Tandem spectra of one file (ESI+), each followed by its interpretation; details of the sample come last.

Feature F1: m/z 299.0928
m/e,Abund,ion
128.062,100,
132.057,296,
168.062,114,
182.072,113,
241.049,141,C14H9O4+ (C3H6O lost)
255.072,178,
256.072,290,
257.075,103,
284.070,302,
299.092,1000,C17H15O5+ (precursor)
Result: The ion is C17H15O5+. Confidence 0.94. Eluted at 180 s.
Ranked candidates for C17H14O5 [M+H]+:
- COc1ccc(-c2coc3cc(OC)cc(O)c3c2=O)cc1: 0.19
- Alfalone, COc1ccc(-c2coc3cc(OC)c(O)cc3c2=O)cc1: 0.06
- Apigenin dimethyl ether, COc1ccc(-c2cc(=O)c3c(O)cc(OC)cc3o2)cc1: 0.06
- not listed: 0.69

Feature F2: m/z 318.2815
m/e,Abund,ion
91.054,136,C7H7+
96.080,82,C6H10N+
117.067,41,
134.095,49,C9H12N+
160.113,46,C11H14N+
170.191,69,C11H24N+
226.215,48,C14H28NO+ (C7H8 lost)
300.270,651,C21H34N+ (H2O lost)
301.273,103,
318.280,1000,C21H36NO+ (precursor)
Result: The ion is C21H36NO+. Confidence 1.00. Eluted at 196 s.

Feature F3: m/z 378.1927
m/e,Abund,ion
103.053,107,C8H7+
131.048,680,C9H7O+
132.050,48,
155.066,33,
189.026,63,
189.055,1000,C11H9O3+
190.059,125,
203.068,130,C12H11O3+
231.102,380,C14H15O3+
310.069,45,
Result: The ion is C20H28NO6+. Likely class: Coumarins and derivatives. Confidence 0.96. Eluted at 212 s.

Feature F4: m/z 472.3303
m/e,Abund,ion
71.084,459,C5H11+
103.039,616,C4H7O3+
121.064,567,C8H9O+
135.080,502,C9H11O+
149.097,676,C10H13O+
197.118,1000,C11H17O3+
265.141,439,
291.233,547,C19H31O2+
329.159,718,C16H25O7+
472.325,365,C25H46NO7+ (precursor)
Result: The ion is C25H46NO7+. Confidence 0.96. Eluted at 248 s.

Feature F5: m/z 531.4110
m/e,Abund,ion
73.016,46,
73.029,105,C3H5O2+
77.007,83,C2H5OS+
79.002,43,CH3O4+
87.045,51,C4H7O2+
105.000,1000,C3H5O2S+
291.199,73,
345.216,156,
398.383,48,
531.408,186,C30H59O5S+ (precursor)
Result: Ion C30H59O5S+, likely [M+H]+ of C30H58O5S; structure open. Likely class: Carboxylic acids and derivatives. Confidence 0.94. Eluted at 349 s.
Ranked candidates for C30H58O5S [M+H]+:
- Didodecyl 3,3'-sulphinylbispropionate, CCCCCCCCCCCCOC(=O)CC[S+]([O-])CCC(=O)OCCCCCCCCCCCC: 0.30
- CCCCCCCCCCCCOC(=O)CCSCCC(=O)OCCCCCCC(O)CCCCC: 0.04
- CCCCCCCCCCCCOC(=O)CCSCC(O)C(=O)OCCCCCCCCCCCC: 0.03
- CCCCCCCCCCCCOC(=O)CCSCCC(=O)OCCCCCCCCCCCCO (in silico): 0.03
- not listed: 0.60

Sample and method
MS platform: Maxis II HD Bruker q-TOF
Preparation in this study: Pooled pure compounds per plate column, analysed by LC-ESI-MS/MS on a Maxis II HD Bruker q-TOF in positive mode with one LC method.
This injection: material: 7-hydroxy-3-(4-methoxyphenyl)chromen-4-one; run type: standard
Title: NIH NGC Natural Products 2406 Standards analyzed by untargeted LC-MS/MS in positive ionization mode - part 1
Keywords: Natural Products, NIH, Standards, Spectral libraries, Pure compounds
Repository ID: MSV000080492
